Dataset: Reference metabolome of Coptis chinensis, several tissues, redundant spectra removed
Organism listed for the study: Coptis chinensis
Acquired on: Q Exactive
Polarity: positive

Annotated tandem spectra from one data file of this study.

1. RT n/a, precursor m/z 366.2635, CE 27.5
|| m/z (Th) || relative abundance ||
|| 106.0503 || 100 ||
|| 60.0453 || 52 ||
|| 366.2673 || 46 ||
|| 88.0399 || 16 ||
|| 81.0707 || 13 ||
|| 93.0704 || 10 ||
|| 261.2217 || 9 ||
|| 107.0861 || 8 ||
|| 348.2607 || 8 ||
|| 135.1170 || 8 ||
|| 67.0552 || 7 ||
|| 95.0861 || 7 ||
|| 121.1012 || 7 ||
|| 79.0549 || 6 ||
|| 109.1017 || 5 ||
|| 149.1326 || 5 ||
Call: C21H36NO4+; most likely C21H35NO4 as [M+H]+. No structure assigned. Likely class: Carboxylic acids and derivatives. Estimated probability 0.99.
Assigned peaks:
  366.2673: precursor
  261.2217: C18H29O+
  149.1326: C11H17+
  135.1170: C10H15+
  121.1012: C9H13+
  109.1017: C8H13+
  107.0861: C8H11+
  106.0503: C3H8NO3+
  95.0861: C7H11+
  93.0704: C7H9+
  88.0399: C3H6NO2+
  81.0707: C6H9+
  79.0549: C6H7+
  67.0552: C5H7+
  60.0453: C2H6NO+

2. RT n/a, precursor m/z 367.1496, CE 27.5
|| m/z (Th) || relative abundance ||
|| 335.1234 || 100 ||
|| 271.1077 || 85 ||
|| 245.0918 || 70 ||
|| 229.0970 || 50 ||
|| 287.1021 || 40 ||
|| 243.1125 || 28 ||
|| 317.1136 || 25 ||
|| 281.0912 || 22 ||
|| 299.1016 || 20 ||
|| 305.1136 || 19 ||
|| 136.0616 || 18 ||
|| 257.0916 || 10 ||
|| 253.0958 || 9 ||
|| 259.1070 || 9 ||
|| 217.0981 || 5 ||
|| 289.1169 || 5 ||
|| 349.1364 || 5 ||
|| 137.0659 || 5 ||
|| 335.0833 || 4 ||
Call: C17H23N2O7+; most likely C17H22N2O7 as [M+H]+. No structure assigned. Estimated probability 0.97.
Assigned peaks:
  335.1234: C16H19N2O6+
  317.1136: C16H17N2O5+
  305.1136: C15H17N2O5+
  299.1016: C16H15N2O4+
  287.1021: C15H15N2O4+
  281.0912: C16H13N2O3+
  271.1077: C15H15N2O3+
  259.1070: C14H15N2O3+
  257.0916: C14H13N2O3+
  245.0918: C13H13N2O3+
  243.1125: C14H15N2O2+
  229.0970: C13H13N2O2+
  217.0981: C12H13N2O2+

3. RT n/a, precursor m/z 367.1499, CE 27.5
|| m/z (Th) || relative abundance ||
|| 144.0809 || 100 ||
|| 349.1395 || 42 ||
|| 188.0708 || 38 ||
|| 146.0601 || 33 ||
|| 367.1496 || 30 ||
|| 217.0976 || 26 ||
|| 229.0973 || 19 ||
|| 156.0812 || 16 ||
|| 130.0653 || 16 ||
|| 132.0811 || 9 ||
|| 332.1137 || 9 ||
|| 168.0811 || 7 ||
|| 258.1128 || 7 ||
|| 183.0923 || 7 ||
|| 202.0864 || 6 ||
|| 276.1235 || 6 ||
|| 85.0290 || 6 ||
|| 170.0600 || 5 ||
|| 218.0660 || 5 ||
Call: [M+H]+ of C17H22N2O7. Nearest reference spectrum 1-beta-D-Glucopyranosyl-L-tryptophan, NC(Cc1cn(C2OC(CO)C(O)C(O)C2O)c2ccccc12)C(=O)O; the fit is partial, so an isomer is as likely. (Nucleosides, nucleotides, and analogues > Nucleoside and nucleotide analogues).
Assigned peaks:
  367.1496: precursor
  332.1137: C17H18NO6+
  276.1235: C15H18NO4+
  258.1128: C15H16NO3+
  229.0973: C13H13N2O2+
  218.0660: C8H12NO6+
  202.0864: C12H12NO2+
  188.0708: C11H10NO2+
  183.0923: C12H11N2+
  170.0600: C11H8NO+
  168.0811: C12H10N+
  156.0812: C11H10N+
  146.0601: C9H8NO+
  144.0809: C10H10N+
  132.0811: C9H10N+
  130.0653: C9H8N+
  85.0290: C4H5O2+

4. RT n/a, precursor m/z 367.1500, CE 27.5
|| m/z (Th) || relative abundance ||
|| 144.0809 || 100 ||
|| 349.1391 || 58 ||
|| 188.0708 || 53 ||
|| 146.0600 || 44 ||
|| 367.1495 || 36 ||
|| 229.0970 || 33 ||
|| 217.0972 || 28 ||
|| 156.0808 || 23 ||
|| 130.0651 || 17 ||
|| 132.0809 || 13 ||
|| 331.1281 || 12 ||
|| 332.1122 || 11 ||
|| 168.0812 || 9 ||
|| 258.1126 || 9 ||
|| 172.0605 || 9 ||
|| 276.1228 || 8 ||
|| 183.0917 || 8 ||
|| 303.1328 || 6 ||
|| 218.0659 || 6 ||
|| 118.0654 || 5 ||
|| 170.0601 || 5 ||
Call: Tentative: 1-beta-D-Glucopyranosyl-L-tryptophan (C17H22N2O7, [M+H]+), NC(Cc1cn(C2OC(CO)C(O)C(O)C2O)c2ccccc12)C(=O)O, or a close isomer. Belongs to Nucleosides, nucleotides, and analogues / Nucleoside and nucleotide analogues.
Assigned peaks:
  367.1495: precursor
  332.1122: C17H18NO6+
  276.1228: C15H18NO4+
  258.1126: C15H16NO3+
  229.0970: C13H13N2O2+
  218.0659: C8H12NO6+
  188.0708: C11H10NO2+
  183.0917: C12H11N2+
  172.0605: C7H10NO4+
  170.0601: C11H8NO+
  168.0812: C12H10N+
  156.0808: C11H10N+
  146.0600: C9H8NO+
  144.0809: C10H10N+
  132.0809: C9H10N+
  130.0651: C9H8N+
  118.0654: C8H8N+

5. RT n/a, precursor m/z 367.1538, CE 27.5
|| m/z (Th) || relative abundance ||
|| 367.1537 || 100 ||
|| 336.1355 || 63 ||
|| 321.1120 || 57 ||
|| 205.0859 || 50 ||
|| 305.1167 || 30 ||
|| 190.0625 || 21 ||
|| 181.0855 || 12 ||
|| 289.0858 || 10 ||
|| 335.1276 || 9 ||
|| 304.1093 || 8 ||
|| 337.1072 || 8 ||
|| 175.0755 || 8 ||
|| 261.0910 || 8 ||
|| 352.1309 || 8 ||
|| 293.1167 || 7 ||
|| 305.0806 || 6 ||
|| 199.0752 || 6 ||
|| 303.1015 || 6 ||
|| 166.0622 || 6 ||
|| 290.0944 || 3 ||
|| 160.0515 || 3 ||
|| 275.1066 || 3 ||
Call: The ion is C22H23O5+. Estimated probability 1.00.
Assigned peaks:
  367.1537: precursor
  352.1309: C21H20O5+•
  337.1072: C20H17O5+
  336.1355: C21H20O4+•
  335.1276: C21H19O4+
  321.1120: C20H17O4+
  305.1167: C20H17O3+
  305.0806: C19H13O4+
  304.1093: C20H16O3+•
  303.1015: C20H15O3+
  293.1167: C19H17O3+
  289.0858: C19H13O3+
  275.1066: C19H15O2+
  261.0910: C18H13O2+
  205.0859: C12H13O3+
  199.0752: C13H11O2+
  190.0625: C11H10O3+•
  181.0855: C10H13O3+
  175.0755: C11H11O2+

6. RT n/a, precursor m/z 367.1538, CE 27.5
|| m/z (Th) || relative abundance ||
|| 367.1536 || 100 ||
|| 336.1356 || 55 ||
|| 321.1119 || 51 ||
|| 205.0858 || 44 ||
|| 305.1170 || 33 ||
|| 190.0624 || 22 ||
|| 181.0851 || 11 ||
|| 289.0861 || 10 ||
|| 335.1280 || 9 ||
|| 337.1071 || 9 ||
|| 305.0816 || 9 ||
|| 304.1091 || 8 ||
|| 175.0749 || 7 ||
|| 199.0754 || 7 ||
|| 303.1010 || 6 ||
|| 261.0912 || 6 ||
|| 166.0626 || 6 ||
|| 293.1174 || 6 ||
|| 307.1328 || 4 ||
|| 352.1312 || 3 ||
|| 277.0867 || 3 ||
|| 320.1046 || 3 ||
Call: The ion is C22H23O5+. Estimated probability 1.00.
Assigned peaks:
  367.1536: precursor
  337.1071: C20H17O5+
  336.1356: C21H20O4+•
  335.1280: C21H19O4+
  321.1119: C20H17O4+
  307.1328: C20H19O3+
  305.1170: C20H17O3+
  305.0816: C19H13O4+
  304.1091: C20H16O3+•
  303.1010: C20H15O3+
  293.1174: C19H17O3+
  289.0861: C19H13O3+
  277.0867: C18H13O3+
  261.0912: C18H13O2+
  205.0858: C12H13O3+
  199.0754: C13H11O2+
  190.0624: C11H10O3+•
  175.0749: C11H11O2+
  166.0626: C9H10O3+•

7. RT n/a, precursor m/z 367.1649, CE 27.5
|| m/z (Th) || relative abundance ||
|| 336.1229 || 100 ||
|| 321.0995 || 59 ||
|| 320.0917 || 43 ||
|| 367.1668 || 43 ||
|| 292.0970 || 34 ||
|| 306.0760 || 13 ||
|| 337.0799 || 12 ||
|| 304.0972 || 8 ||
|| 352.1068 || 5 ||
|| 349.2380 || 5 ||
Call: C21H23N2O4+; most likely C21H22N2O4 as [M+H]+. No structure assigned. Estimated probability 0.94.
Assigned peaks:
  367.1668: precursor
  336.1229: C20H18NO4+
  321.0995: C19H15NO4+•
  304.0972: C19H14NO3+
  292.0970: C18H14NO3+

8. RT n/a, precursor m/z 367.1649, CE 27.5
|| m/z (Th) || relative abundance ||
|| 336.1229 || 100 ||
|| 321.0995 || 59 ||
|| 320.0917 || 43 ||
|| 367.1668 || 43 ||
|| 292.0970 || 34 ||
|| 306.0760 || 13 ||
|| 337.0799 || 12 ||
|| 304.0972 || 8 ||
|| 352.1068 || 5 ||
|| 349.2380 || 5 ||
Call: C21H23N2O4+; most likely C21H22N2O4 as [M+H]+. No structure assigned. Estimated probability 0.94.
Assigned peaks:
  367.1668: precursor
  336.1229: C20H18NO4+
  321.0995: C19H15NO4+•
  304.0972: C19H14NO3+
  292.0970: C18H14NO3+

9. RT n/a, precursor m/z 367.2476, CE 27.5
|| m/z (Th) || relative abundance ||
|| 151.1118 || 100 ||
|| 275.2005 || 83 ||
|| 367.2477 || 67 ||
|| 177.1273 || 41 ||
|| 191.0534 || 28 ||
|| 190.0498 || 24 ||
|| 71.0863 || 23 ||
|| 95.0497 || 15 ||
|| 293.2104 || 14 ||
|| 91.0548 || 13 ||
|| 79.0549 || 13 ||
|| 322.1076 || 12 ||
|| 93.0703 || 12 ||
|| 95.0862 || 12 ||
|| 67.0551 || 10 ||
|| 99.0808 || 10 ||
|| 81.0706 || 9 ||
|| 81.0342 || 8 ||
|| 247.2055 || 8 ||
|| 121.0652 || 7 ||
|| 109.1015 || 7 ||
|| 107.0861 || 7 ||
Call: The ion is C21H35O5+. Estimated probability 1.00.
Assigned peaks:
  367.2477: precursor
  293.2104: C18H29O3+
  275.2005: C18H27O2+
  247.2055: C17H27O+
  177.1273: C12H17O+
  151.1118: C10H15O+
  121.0652: C8H9O+
  109.1015: C8H13+
  107.0861: C8H11+
  99.0808: C6H11O+
  95.0862: C7H11+
  95.0497: C6H7O+
  93.0703: C7H9+
  91.0548: C7H7+
  81.0706: C6H9+
  81.0342: C5H5O+
  79.0549: C6H7+
  71.0863: C5H11+
  67.0551: C5H7+

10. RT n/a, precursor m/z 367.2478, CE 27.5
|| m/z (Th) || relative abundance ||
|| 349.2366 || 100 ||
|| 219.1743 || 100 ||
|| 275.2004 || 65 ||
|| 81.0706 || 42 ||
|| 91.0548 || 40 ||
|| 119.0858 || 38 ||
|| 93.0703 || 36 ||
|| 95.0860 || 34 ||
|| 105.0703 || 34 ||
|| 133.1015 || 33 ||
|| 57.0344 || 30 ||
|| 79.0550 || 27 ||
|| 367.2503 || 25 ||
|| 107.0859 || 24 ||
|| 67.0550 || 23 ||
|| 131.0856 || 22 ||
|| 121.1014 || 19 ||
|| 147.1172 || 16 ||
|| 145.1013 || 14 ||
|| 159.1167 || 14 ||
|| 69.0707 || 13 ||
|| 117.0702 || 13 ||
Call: The ion is C21H35O5+. Estimated probability 0.99.
Assigned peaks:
  367.2503: precursor
  349.2366: C21H33O4+
  275.2004: C18H27O2+
  219.1743: C15H23O+
  159.1167: C12H15+
  147.1172: C11H15+
  145.1013: C11H13+
  133.1015: C10H13+
  131.0856: C10H11+
  121.1014: C9H13+
  119.0858: C9H11+
  117.0702: C9H9+
  107.0859: C8H11+
  105.0703: C8H9+
  95.0860: C7H11+
  93.0703: C7H9+
  91.0548: C7H7+
  81.0706: C6H9+
  79.0550: C6H7+
  69.0707: C5H9+
  67.0550: C5H7+
  57.0344: C3H5O+

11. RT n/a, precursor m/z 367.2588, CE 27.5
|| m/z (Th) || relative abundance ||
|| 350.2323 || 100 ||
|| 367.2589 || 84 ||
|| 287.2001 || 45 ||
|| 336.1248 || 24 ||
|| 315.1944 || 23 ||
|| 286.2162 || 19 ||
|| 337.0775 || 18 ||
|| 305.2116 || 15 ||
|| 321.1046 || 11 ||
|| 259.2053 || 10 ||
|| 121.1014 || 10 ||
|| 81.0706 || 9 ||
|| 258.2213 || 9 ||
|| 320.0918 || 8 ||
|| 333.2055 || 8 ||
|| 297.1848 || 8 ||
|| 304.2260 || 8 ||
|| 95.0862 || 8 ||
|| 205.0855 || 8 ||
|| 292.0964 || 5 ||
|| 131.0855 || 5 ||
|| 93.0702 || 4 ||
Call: The ion is C20H35N2O4+. Estimated probability 0.99.
Assigned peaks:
  367.2589: precursor
  350.2323: C20H32NO4+
  305.2116: C19H29O3+
  287.2001: C19H27O2+
  286.2162: C19H28NO+
  259.2053: C18H27O+
  258.2213: C18H28N+
  131.0855: C10H11+
  121.1014: C9H13+
  95.0862: C7H11+
  93.0702: C7H9+
  81.0706: C6H9+

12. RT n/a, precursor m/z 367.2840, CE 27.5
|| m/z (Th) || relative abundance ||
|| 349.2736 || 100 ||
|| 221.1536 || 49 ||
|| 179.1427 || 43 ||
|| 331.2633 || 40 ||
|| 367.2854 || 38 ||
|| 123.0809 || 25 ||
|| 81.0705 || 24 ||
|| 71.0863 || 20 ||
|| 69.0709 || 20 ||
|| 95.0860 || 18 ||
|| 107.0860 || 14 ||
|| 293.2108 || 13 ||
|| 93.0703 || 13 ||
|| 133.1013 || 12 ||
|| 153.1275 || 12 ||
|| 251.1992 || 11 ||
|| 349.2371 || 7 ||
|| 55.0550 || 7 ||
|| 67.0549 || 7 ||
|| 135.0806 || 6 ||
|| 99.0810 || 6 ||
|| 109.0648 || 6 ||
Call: The ion is C22H39O4+. Estimated probability 0.99.
Assigned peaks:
  367.2854: precursor
  349.2736: C22H37O3+
  331.2633: C22H35O2+
  293.2108: C18H29O3+
  221.1536: C14H21O2+
  179.1427: C12H19O+
  153.1275: C10H17O+
  135.0806: C9H11O+
  133.1013: C10H13+
  123.0809: C8H11O+
  109.0648: C7H9O+
  107.0860: C8H11+
  99.0810: C6H11O+
  95.0860: C7H11+
  93.0703: C7H9+
  81.0705: C6H9+
  71.0863: C5H11+
  69.0709: C5H9+
  67.0549: C5H7+
  55.0550: C4H7+

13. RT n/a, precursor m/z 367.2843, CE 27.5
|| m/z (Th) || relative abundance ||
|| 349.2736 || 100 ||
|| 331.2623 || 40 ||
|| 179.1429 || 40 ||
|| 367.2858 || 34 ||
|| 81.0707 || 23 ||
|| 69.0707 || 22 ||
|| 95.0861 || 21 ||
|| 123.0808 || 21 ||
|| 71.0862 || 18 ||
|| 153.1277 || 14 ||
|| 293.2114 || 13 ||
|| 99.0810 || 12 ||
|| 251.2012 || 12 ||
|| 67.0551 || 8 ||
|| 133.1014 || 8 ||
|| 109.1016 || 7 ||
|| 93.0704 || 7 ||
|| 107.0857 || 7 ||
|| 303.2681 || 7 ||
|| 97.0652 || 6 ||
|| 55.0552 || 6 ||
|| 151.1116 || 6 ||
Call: C22H39O4+; most likely C22H38O4 as [M+H]+. No structure assigned. Estimated probability 0.91.
Assigned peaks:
  367.2858: precursor
  349.2736: C22H37O3+
  331.2623: C22H35O2+
  303.2681: C21H35O+
  293.2114: C18H29O3+
  251.2012: C16H27O2+
  179.1429: C12H19O+
  153.1277: C10H17O+
  151.1116: C10H15O+
  133.1014: C10H13+
  123.0808: C8H11O+
  109.1016: C8H13+
  107.0857: C8H11+
  99.0810: C6H11O+
  97.0652: C6H9O+
  95.0861: C7H11+
  93.0704: C7H9+
  81.0707: C6H9+
  71.0862: C5H11+
  69.0707: C5H9+
  67.0551: C5H7+
  55.0552: C4H7+

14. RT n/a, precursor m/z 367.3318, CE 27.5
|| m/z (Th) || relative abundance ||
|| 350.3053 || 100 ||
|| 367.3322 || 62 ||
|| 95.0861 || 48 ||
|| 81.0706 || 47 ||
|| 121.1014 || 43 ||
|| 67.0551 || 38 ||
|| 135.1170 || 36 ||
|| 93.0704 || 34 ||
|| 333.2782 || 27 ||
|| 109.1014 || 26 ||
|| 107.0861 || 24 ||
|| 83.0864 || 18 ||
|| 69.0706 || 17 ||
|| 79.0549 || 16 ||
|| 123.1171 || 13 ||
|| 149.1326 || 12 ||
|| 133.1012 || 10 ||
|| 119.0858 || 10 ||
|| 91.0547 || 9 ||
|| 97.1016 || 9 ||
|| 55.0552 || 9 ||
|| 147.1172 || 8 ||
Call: C22H43N2O2+; most likely C22H42N2O2 as [M+H]+. No structure assigned. Estimated probability 0.83.
Assigned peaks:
  367.3322: precursor
  350.3053: C22H40NO2+
  149.1326: C11H17+
  147.1172: C11H15+
  135.1170: C10H15+
  133.1012: C10H13+
  123.1171: C9H15+
  121.1014: C9H13+
  119.0858: C9H11+
  109.1014: C8H13+
  107.0861: C8H11+
  97.1016: C7H13+
  95.0861: C7H11+
  93.0704: C7H9+
  91.0547: C7H7+
  83.0864: C6H11+
  81.0706: C6H9+
  79.0549: C6H7+
  69.0706: C5H9+
  67.0551: C5H7+
  55.0552: C4H7+
Possible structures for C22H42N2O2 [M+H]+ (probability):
  docos-11-enediamide, NC(=O)CCCCCCCCCC=CCCCCCCCCCC(N)=O 0.29
  something else 0.71

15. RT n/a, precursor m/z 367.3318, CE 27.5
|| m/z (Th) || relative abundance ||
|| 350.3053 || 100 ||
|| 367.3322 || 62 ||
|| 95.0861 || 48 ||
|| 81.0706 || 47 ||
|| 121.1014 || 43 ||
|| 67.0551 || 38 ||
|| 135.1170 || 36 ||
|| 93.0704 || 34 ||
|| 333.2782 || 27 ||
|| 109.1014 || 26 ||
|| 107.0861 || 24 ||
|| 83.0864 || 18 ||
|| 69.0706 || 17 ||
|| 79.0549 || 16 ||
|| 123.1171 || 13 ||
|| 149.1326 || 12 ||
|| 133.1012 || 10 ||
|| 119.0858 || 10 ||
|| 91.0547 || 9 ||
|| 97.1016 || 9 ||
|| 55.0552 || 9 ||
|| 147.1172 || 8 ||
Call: C22H43N2O2+; most likely C22H42N2O2 as [M+H]+. No structure assigned. Estimated probability 0.83.
Assigned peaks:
  367.3322: precursor
  350.3053: C22H40NO2+
  149.1326: C11H17+
  147.1172: C11H15+
  135.1170: C10H15+
  133.1012: C10H13+
  123.1171: C9H15+
  121.1014: C9H13+
  119.0858: C9H11+
  109.1014: C8H13+
  107.0861: C8H11+
  97.1016: C7H13+
  95.0861: C7H11+
  93.0704: C7H9+
  91.0547: C7H7+
  83.0864: C6H11+
  81.0706: C6H9+
  79.0549: C6H7+
  69.0706: C5H9+
  67.0551: C5H7+
  55.0552: C4H7+
Possible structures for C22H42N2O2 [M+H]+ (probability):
  docos-11-enediamide, NC(=O)CCCCCCCCCC=CCCCCCCCCCC(N)=O 0.29
  something else 0.71

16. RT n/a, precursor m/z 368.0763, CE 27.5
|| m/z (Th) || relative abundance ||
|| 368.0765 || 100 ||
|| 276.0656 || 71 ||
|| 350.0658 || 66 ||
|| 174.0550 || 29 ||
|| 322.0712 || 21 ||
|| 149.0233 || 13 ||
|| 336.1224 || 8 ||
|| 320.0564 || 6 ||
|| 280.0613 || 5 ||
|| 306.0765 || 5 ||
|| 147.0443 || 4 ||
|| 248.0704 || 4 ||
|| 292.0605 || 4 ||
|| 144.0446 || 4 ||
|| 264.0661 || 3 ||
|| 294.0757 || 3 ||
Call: C19H14NO7+; most likely C19H13NO7 as [M+H]+. No structure assigned. Estimated probability 0.85.
Assigned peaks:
  368.0765: precursor
  350.0658: C19H12NO6+
  322.0712: C18H12NO5+
  320.0564: C18H10NO5+
  306.0765: C18H12NO4+
  294.0757: C17H12NO4+
  292.0605: C17H10NO4+
  280.0613: C16H10NO4+
  276.0656: C17H10NO3+
  264.0661: C16H10NO3+
  248.0704: C16H10NO2+
  174.0550: C10H8NO2+
  149.0233: C8H5O3+
  147.0443: C9H7O2+
  144.0446: C9H6NO+

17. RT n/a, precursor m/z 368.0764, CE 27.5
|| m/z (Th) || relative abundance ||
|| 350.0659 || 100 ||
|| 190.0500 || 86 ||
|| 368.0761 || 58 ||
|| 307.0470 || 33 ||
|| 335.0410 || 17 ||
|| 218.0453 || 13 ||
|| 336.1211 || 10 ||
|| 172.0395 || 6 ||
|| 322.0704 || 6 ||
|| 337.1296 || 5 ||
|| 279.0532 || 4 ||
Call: C19H14NO7+; most likely C19H13NO7 as [M+H]+. No structure assigned. Likely class: Isoquinolines and derivatives. Estimated probability 0.99.
Assigned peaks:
  368.0761: precursor
  350.0659: C19H12NO6+
  322.0704: C18H12NO5+
  307.0470: C17H9NO5+•
  218.0453: C11H8NO4+
  190.0500: C10H8NO3+
  172.0395: C10H6NO2+

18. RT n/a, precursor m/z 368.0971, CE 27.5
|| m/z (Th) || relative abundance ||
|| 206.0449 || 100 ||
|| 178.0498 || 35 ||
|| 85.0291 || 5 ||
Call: The ion is C16H18NO9+. Estimated probability 1.00.
Assigned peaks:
  206.0449: C10H8NO4+
  178.0498: C9H8NO3+
  85.0291: C4H5O2+

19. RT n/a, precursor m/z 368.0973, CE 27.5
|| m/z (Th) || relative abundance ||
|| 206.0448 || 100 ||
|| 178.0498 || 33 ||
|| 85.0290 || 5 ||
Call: C16H18NO9+; most likely C16H17NO9 as [M+H]+. No structure assigned. Estimated probability 0.99.
Assigned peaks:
  206.0448: C10H8NO4+
  178.0498: C9H8NO3+
  85.0290: C4H5O2+
Possible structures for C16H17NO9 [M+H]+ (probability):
  Xanthurenate-8-O-glucoside, O=C(O)c1cc(O)c2cccc(OC3OC(CO)C(O)C(O)C3O)c2n1 0.19
  O=C(O)c1cc(OC2OC(CO)C(O)C(O)C2O)c2cccc(O)c2n1 0.03
  something else 0.78

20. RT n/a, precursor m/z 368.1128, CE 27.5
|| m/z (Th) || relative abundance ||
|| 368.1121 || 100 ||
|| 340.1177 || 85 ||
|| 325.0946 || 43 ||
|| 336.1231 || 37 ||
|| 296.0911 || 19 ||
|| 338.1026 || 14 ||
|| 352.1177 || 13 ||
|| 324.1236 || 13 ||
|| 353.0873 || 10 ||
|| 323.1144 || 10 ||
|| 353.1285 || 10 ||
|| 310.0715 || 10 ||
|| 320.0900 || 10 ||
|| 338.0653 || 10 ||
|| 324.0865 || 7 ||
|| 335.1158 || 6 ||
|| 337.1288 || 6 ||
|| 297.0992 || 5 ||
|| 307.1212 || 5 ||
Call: C20H18NO6+; most likely C20H17NO6 as [M+H]+. No structure assigned. Estimated probability 0.92.
Assigned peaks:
  368.1121: precursor
  340.1177: C19H18NO5+
  338.1026: C19H16NO5+
  338.0653: C18H12NO6+
  325.0946: C18H15NO5+•
  324.1236: C19H18NO4+
  324.0865: C18H14NO5+
  323.1144: C19H17NO4+•
  310.0715: C17H12NO5+
  296.0911: C17H14NO4+
Possible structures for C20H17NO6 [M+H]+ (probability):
  COc1ccc2cc3c4c(cc(OC)c(O)c4c2c1OC)C(=O)C(=O)N3C 0.15
  COc1cc2c(cc1OC)Oc1c(OC)ccc3c1C(=C2)N(C)C(=O)C3=O 0.04
  something else 0.81

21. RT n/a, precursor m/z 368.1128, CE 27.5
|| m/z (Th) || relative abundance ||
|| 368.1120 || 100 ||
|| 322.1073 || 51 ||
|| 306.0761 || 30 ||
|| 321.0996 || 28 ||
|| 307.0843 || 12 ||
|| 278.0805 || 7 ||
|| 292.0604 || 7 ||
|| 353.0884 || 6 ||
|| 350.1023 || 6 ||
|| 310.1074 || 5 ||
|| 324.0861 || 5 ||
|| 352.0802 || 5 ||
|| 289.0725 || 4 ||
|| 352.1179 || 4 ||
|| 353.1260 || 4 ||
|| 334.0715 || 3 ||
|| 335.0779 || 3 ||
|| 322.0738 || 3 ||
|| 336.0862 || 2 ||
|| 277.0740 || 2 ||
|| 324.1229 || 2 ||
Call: C20H18NO6+; most likely C20H17NO6 as [M+H]+. No structure assigned. Estimated probability 0.95.
Assigned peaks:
  368.1120: precursor
  353.0884: C19H15NO6+•
  350.1023: C20H16NO5+
  336.0862: C19H14NO5+
  334.0715: C19H12NO5+
  324.1229: C19H18NO4+
  324.0861: C18H14NO5+
  322.1073: C19H16NO4+
  321.0996: C19H15NO4+•
  310.1074: C18H16NO4+
  307.0843: C18H13NO4+•
  306.0761: C18H12NO4+
  292.0604: C17H10NO4+
  278.0805: C17H12NO3+

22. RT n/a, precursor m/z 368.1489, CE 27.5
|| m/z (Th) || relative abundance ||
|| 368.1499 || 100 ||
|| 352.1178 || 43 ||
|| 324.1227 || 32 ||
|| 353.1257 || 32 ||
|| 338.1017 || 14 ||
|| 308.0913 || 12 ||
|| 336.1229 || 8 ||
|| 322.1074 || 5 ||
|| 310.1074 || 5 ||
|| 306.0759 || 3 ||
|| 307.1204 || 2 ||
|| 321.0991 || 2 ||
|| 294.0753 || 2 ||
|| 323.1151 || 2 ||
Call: The ion is C21H22NO5+. Estimated probability 1.00.
Assigned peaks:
  368.1499: precursor
  353.1257: C20H19NO5+•
  352.1178: C20H18NO5+
  338.1017: C19H16NO5+
  336.1229: C20H18NO4+
  324.1227: C19H18NO4+
  322.1074: C19H16NO4+
  310.1074: C18H16NO4+
  308.0913: C18H14NO4+
  306.0759: C18H12NO4+
  294.0753: C17H12NO4+
Possible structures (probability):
  8-oxopseudopalmatine, COc1cc2c(cc1OC)-c1cc3cc(OC)c(OC)cc3c(=O)n1CC2 as [M+H]+ 0.10
  COc1cc2c(cc1OC)-c1c(O)c3ccc(OC)c(OC)c3c[n+]1CC2 as [M]+ 0.06
  something else 0.84

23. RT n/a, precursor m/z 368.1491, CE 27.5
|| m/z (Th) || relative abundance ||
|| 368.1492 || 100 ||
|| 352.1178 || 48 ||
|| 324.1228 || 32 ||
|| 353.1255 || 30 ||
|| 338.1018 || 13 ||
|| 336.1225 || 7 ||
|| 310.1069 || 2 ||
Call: The ion is C21H22NO5+. Estimated probability 1.00.
Assigned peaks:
  368.1492: precursor
  353.1255: C20H19NO5+•
  352.1178: C20H18NO5+
  338.1018: C19H16NO5+
  336.1225: C20H18NO4+
  324.1228: C19H18NO4+
  310.1069: C18H16NO4+
Possible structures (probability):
  8-oxopseudopalmatine, COc1cc2c(cc1OC)-c1cc3cc(OC)c(OC)cc3c(=O)n1CC2 as [M+H]+ 0.10
  COc1cc2c(cc1OC)-c1c(O)c3ccc(OC)c(OC)c3c[n+]1CC2 as [M]+ 0.06
  something else 0.84

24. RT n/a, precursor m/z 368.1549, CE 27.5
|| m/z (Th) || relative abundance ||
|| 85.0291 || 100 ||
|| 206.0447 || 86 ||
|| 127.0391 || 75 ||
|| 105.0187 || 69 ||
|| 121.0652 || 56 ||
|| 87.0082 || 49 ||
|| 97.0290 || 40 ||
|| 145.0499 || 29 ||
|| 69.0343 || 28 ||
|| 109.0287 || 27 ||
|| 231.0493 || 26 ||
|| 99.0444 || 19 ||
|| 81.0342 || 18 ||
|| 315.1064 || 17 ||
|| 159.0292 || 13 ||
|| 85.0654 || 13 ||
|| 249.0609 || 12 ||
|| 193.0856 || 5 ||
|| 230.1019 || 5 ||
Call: C14H26NO10+; most likely C14H22O10 as [M+NH4]+. No structure assigned. Estimated probability 0.97.
Assigned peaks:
  315.1064: C14H19O8+
  249.0609: C9H13O8+
  230.1019: C10H16NO5+
  193.0856: C11H13O3+
  159.0292: C6H7O5+
  145.0499: C6H9O4+
  127.0391: C6H7O3+
  121.0652: C8H9O+
  109.0287: C6H5O2+
  105.0187: C3H5O4+
  99.0444: C5H7O2+
  97.0290: C5H5O2+
  87.0082: C3H3O3+
  85.0654: C5H9O+
  85.0291: C4H5O2+
  81.0342: C5H5O+
  69.0343: C4H5O+

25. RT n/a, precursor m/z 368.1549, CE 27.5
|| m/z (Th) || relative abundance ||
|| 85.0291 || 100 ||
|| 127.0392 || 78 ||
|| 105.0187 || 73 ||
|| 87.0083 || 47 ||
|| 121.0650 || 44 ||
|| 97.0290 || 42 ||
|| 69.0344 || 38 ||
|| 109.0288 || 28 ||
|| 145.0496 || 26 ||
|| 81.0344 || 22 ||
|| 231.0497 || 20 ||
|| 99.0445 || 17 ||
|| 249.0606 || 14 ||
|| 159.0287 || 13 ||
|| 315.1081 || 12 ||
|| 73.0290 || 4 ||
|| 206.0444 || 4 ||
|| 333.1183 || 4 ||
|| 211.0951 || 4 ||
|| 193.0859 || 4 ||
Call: C14H26NO10+; most likely C14H22O10 as [M+NH4]+. No structure assigned. Estimated probability 0.97.
Assigned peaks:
  333.1183: C14H21O9+
  315.1081: C14H19O8+
  249.0606: C9H13O8+
  193.0859: C11H13O3+
  159.0287: C6H7O5+
  145.0496: C6H9O4+
  127.0392: C6H7O3+
  121.0650: C8H9O+
  109.0288: C6H5O2+
  105.0187: C3H5O4+
  99.0445: C5H7O2+
  97.0290: C5H5O2+
  87.0083: C3H3O3+
  85.0291: C4H5O2+
  81.0344: C5H5O+
  73.0290: C3H5O2+
  69.0344: C4H5O+
